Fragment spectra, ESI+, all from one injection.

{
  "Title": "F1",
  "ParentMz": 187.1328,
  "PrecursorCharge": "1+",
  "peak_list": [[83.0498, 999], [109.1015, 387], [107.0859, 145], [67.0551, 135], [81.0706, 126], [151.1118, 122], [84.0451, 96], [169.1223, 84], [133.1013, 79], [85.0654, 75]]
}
The ion is C10H19O3+. (p = 0.99). Energy setting: 27.5.
Peaks:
  169.1223 C10H17O2+ (loss of H2O)
  151.1118 C10H15O+ (loss of 2 H2O)
  133.1013 C10H13+ (loss of 3 H2O)
  109.1015 C8H13+ (loss of C2H6O3)
  107.0859 C8H11+ (loss of C2H8O3)
  85.0654 C5H9O+
  83.0498 C5H7O+
  81.0706 C6H9+
  67.0551 C5H7+

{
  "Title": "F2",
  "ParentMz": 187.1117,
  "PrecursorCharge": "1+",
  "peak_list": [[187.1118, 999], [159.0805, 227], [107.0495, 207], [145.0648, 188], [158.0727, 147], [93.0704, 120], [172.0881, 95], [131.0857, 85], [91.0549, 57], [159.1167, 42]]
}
The ion is C13H15O+. (p = 0.99). Energy setting: 27.5.
Peaks:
  187.1118 C13H15O+ precursor
  172.0881 C12H12O+•
  159.1167 C12H15+ (loss of CO)
  159.0805 C11H11O+ (loss of C2H4)
  158.0727 C11H10O+•
  145.0648 C10H9O+ (loss of C3H6)
  131.0857 C10H11+ (loss of C3H4O)
  107.0495 C7H7O+ (loss of C6H8)
  93.0704 C7H9+ (loss of C6H6O)
  91.0549 C7H7+ (loss of C6H8O)

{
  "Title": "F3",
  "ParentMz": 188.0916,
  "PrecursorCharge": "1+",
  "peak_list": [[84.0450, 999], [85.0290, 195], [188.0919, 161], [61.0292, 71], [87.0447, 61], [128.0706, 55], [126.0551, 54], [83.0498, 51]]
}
The ion is C8H14NO4+. (p = 1.00). Energy setting: 27.5.
Peaks:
  188.0919 C8H14NO4+ precursor
  128.0706 C6H10NO2+ (loss of C2H4O2)
  126.0551 C6H8NO2+ (loss of C2H6O2)
  87.0447 C4H7O2+
  85.0290 C4H5O2+
  84.0450 C4H6NO+
  83.0498 C5H7O+
  61.0292 C2H5O2+

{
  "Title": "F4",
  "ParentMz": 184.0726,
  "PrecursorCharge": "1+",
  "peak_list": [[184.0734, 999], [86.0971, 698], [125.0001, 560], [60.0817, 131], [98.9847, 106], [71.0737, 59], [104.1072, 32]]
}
[M]+, C5H15NO4P, C[N+](C)(C)CCOP(=O)(O)O, Phosphocholine [level 2]. Energy setting: 27.5.
Peaks:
  184.0734 C5H15NO4P+ precursor
  125.0001 C2H6O4P+ (loss of C3H9N)
  104.1072 C5H14NO+ choline
  98.9847 H4O4P+ (loss of C5H11N)
  86.0971 C5H12N+ (loss of H3PO4)
  60.0817 C3H10N+ protonated trimethylamine

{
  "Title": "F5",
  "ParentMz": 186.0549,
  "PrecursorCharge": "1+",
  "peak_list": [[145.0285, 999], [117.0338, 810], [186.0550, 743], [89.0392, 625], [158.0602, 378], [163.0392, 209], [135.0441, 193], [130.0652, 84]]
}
The ion is C11H8NO2+. (p = 1.00). Energy setting: 27.5.
Peaks:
  186.0550 C11H8NO2+ precursor
  158.0602 C10H8NO+ (loss of CO)
  145.0285 C9H5O2+ (loss of C2H3N)
  130.0652 C9H8N+ (loss of C2O2)
  117.0338 C8H5O+ (loss of C3H3NO)
  89.0392 C7H5+ (loss of C4H3NO2)

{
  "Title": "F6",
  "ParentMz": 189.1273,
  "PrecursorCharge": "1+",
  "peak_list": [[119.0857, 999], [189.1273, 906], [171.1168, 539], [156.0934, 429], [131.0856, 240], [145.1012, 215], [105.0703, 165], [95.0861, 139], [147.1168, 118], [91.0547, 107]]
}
The ion is C13H17O+. (p = 1.00). Energy setting: 27.5.
Peaks:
  189.1273 C13H17O+ precursor
  171.1168 C13H15+ (loss of H2O)
  156.0934 C12H12+•
  147.1168 C11H15+ (loss of C2H2O)
  145.1012 C11H13+ (loss of C2H4O)
  131.0856 C10H11+ (loss of C3H6O)
  119.0857 C9H11+ (loss of C4H6O)
  105.0703 C8H9+ (loss of C5H8O)
  95.0861 C7H11+ (loss of C6H6O)
  91.0547 C7H7+ (loss of C6H10O)

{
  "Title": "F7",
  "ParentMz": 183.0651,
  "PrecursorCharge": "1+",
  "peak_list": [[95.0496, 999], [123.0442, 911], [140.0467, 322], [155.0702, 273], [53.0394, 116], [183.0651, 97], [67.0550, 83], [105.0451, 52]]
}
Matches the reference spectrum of Syringaldehyde. Formula C9H10O4, ion [M+H]+, structure O(C)c1cc(C=O)cc(OC)c1O. Compound class: Benzenoids / Phenols. Energy setting: 27.5.
Peaks:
  183.0651 C9H11O4+ precursor
  155.0702 C8H11O3+ (loss of CO)
  140.0467 C7H8O3+•
  123.0442 C7H7O2+ (loss of C2H4O2)
  95.0496 C6H7O+ (loss of C3H4O3)
  67.0550 C5H7+
  53.0394 C4H5+

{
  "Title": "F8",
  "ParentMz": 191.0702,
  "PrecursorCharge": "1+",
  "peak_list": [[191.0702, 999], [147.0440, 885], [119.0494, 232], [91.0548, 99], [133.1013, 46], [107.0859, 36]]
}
The ion is C11H11O3+. (p = 1.00). Energy setting: 27.5.
Peaks:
  191.0702 C11H11O3+ precursor
  147.0440 C9H7O2+ (loss of C2H4O)
  119.0494 C8H7O+ (loss of C3H4O2)
  107.0859 C8H11+ (loss of C3O3)
  91.0548 C7H7+

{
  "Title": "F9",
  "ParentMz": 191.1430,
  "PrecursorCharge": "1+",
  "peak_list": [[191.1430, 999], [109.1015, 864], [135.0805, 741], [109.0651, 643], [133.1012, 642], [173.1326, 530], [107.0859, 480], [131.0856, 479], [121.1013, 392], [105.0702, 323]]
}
The ion is C13H19O+. (p = 1.00). Energy setting: 27.5.
Chance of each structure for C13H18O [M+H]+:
  4-(2,6,6-trimethylcyclohex-2-en-1-ylidene)but-3-en-2-one, CC(=O)C=C=C1C(C)=CCCC1(C)C (0.23)
  4-(6,6-dimethyl-2-bicyclo[3.1.1]hept-2-enyl)but-3-en-2-one, CC(=O)C=CC1=CCC2CC1C2(C)C (0.08)
  other (0.69)
Peaks:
  191.1430 C13H19O+ precursor
  173.1326 C13H17+ (loss of H2O)
  135.0805 C9H11O+ (loss of C4H8)
  133.1012 C10H13+ (loss of C3H6O)
  131.0856 C10H11+ (loss of C3H8O)
  121.1013 C9H13+ (loss of C4H6O)
  109.1015 C8H13+ (loss of C5H6O)
  109.0651 C7H9O+ (loss of C6H10)
  107.0859 C8H11+ (loss of C5H8O)
  105.0702 C8H9+ (loss of C5H10O)

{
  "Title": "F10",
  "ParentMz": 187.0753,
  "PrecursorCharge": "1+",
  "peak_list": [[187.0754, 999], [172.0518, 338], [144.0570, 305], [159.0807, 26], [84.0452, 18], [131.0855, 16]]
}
The ion is C12H11O2+. (p = 1.00). Energy setting: 27.5.
Peaks:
  187.0754 C12H11O2+ precursor
  172.0518 C11H8O2+•
  159.0807 C11H11O+ (loss of CO)
  144.0570 C10H8O+•
  131.0855 C10H11+ (loss of C2O2)

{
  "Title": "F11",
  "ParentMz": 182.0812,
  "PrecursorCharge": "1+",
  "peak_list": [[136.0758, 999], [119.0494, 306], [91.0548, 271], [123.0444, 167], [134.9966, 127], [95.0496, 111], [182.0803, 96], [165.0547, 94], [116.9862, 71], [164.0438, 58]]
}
Level 3: C9H11NO3 | [M+H]+ | Tyrosine or isomer | NC(Cc1ccc(O)cc1)C(=O)O Ambiguous: 3-Hydroxyphenylalanine (NC(Cc1cccc(O)c1)C(=O)O) fits too. Energy setting: 27.5.
Peaks:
  182.0803 C9H12NO3+ precursor
  165.0547 C9H9O3+ (loss of NH3)
  136.0758 C8H10NO+ (loss of CH2O2)
  123.0444 C7H7O2+ (loss of C2H5NO)
  119.0494 C8H7O+ (loss of CH5NO2)
  95.0496 C6H7O+ (loss of C3H5NO2)
  91.0548 C7H7+ (loss of C2H5NO3)

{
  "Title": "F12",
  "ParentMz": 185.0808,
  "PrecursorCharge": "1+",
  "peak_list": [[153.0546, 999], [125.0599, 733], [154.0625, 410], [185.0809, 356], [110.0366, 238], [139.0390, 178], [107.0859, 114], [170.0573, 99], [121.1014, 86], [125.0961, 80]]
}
Tentative: 3,4,5-Trimethoxyphenol (C9H12O4, [M+H]+), COc1c(OC)cc(O)cc1OC, or a close isomer. Belongs to Phenols. Energy setting: 27.5.
Peaks:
  185.0809 C9H13O4+ precursor
  154.0625 C8H10O3+•
  153.0546 C8H9O3+ (loss of CH4O)
  139.0390 C7H7O3+ (loss of C2H6O)
  125.0599 C7H9O2+ (loss of C2H4O2)
  110.0366 C6H6O2+•

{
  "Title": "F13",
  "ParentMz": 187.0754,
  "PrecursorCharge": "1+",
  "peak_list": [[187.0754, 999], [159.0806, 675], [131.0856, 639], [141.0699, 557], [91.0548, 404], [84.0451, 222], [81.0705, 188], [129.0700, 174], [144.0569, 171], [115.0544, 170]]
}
The ion is C12H11O2+. (p = 1.00). Energy setting: 27.5.
Peaks:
  187.0754 C12H11O2+ precursor
  159.0806 C11H11O+ (loss of CO)
  144.0569 C10H8O+•
  141.0699 C11H9+ (loss of CH2O2)
  131.0856 C10H11+ (loss of C2O2)
  129.0700 C10H9+ (loss of C2H2O2)
  115.0544 C9H7+ (loss of C3H4O2)
  91.0548 C7H7+ (loss of C5H4O2)

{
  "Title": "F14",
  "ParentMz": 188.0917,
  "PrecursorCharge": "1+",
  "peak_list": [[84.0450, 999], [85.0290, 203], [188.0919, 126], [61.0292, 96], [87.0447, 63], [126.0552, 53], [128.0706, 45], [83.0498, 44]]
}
The ion is C8H14NO4+. (p = 1.00). Energy setting: 27.5.
Peaks:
  188.0919 C8H14NO4+ precursor
  128.0706 C6H10NO2+ (loss of C2H4O2)
  126.0552 C6H8NO2+ (loss of C2H6O2)
  87.0447 C4H7O2+
  85.0290 C4H5O2+
  84.0450 C4H6NO+
  83.0498 C5H7O+
  61.0292 C2H5O2+

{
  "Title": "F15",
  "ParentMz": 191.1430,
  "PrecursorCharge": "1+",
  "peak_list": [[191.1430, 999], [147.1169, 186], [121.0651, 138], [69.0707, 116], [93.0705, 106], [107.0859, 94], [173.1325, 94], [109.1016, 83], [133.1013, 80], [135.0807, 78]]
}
The ion is C13H19O+. (p = 1.00). Energy setting: 27.5.
Chance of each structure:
  4-[(E)-but-2-enylidene]-3,5,5-trimethylcyclohex-2-en-1-one, CC=CC=C1C(C)=CC(=O)CC1(C)C as [M+H]+ (0.06)
  4-Oxo-.beta.-isodamascol, C=C(C)C(O)C1=C(C)C(=O)CCC1(C)C as [M+H-H2O]+ (0.04)
  CC12C=CC(=O)CC1C(C)(C)C(O)CC2 as [M+H-H2O]+ (0.03)
  other (0.87)
Peaks:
  191.1430 C13H19O+ precursor
  173.1325 C13H17+ (loss of H2O)
  147.1169 C11H15+ (loss of C2H4O)
  135.0807 C9H11O+ (loss of C4H8)
  133.1013 C10H13+ (loss of C3H6O)
  121.0651 C8H9O+ (loss of C5H10)
  109.1016 C8H13+ (loss of C5H6O)
  107.0859 C8H11+ (loss of C5H8O)
  93.0705 C7H9+ (loss of C6H10O)
  69.0707 C5H9+

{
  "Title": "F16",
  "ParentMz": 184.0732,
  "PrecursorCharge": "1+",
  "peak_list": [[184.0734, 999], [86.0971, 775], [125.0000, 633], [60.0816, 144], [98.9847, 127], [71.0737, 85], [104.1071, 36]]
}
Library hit: Phosphocholine; C5H15NO4P; [M]+; C[N+](C)(C)CCOP(=O)(O)O. Class: Organonitrogen compounds. Energy setting: 27.5.
Peaks:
  184.0734 C5H15NO4P+ precursor
  125.0000 C2H6O4P+ (loss of C3H9N)
  104.1071 C5H14NO+ choline
  98.9847 H4O4P+ (loss of C5H11N)
  86.0971 C5H12N+ (loss of H3PO4)
  60.0816 C3H10N+ protonated trimethylamine

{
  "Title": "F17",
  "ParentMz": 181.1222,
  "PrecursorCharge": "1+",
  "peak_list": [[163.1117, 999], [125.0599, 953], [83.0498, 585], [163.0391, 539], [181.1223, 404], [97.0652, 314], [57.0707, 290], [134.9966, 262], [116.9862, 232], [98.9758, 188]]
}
C11H17O2+; most likely C11H16O2 as [M+H]+. No structure assigned. (p = 0.94). Energy setting: 27.5.
Peaks:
  181.1223 C11H17O2+ precursor
  163.1117 C11H15O+ (loss of H2O)
  125.0599 C7H9O2+ (loss of C4H8)
  97.0652 C6H9O+ (loss of C5H8O)
  83.0498 C5H7O+ (loss of C6H10O)
  57.0707 C4H9+

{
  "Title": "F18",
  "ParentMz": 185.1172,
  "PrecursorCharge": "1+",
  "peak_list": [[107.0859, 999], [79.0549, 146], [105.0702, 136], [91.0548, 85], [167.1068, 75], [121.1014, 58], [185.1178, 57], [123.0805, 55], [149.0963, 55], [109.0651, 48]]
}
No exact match. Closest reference: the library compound, NCC1(CC(=O)O)CC2CCCC21 ([M+H]+ 184.1332), shifted by +0.9840 (+O -HN). Ion C10H17O3+, neutral C10H16O3. Likely change: NH replaced by O (such as amide to acid). The scaffold is a hypothesis. Energy setting: 27.5.
Peaks:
  185.1178 C10H17O3+ precursor
  167.1068 C10H15O2+ (loss of H2O)
  149.0963 C10H13O+ (loss of 2 H2O)
  123.0805 C8H11O+ (loss of C2H6O2)
  121.1014 C9H13+ (loss of CH2O2 + H2O)
  107.0859 C8H11+ (loss of C2H6O3)
  105.0702 C8H9+ (loss of C2H8O3)
  91.0548 C7H7+ (loss of C3H10O3)
  79.0549 C6H7+

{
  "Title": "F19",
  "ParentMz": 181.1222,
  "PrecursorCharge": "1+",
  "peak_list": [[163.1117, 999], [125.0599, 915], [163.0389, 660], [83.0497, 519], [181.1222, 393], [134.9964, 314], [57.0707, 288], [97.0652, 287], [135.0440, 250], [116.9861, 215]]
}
C11H17O2+; most likely C11H16O2 as [M+H]+. No structure assigned. (p = 0.94). Energy setting: 27.5.
Peaks:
  181.1222 C11H17O2+ precursor
  163.1117 C11H15O+ (loss of H2O)
  125.0599 C7H9O2+ (loss of C4H8)
  97.0652 C6H9O+ (loss of C5H8O)
  83.0497 C5H7O+ (loss of C6H10O)
  57.0707 C4H9+

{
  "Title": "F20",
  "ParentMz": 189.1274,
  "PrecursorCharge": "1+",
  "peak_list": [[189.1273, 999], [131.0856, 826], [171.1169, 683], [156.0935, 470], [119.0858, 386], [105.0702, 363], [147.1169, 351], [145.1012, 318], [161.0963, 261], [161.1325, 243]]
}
The ion is C13H17O+. (p = 1.00). Energy setting: 27.5.
Peaks:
  189.1273 C13H17O+ precursor
  171.1169 C13H15+ (loss of H2O)
  161.1325 C12H17+ (loss of CO)
  161.0963 C11H13O+ (loss of C2H4)
  156.0935 C12H12+•
  147.1169 C11H15+ (loss of C2H2O)
  145.1012 C11H13+ (loss of C2H4O)
  131.0856 C10H11+ (loss of C3H6O)
  119.0858 C9H11+ (loss of C4H6O)
  105.0702 C8H9+ (loss of C5H8O)

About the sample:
Source given for the study: Michelia maudiae
Mass spectrometer: Q Exactive
Title: Reference metabolome of Michelia maudiae, several tissues, redundant spectra removed
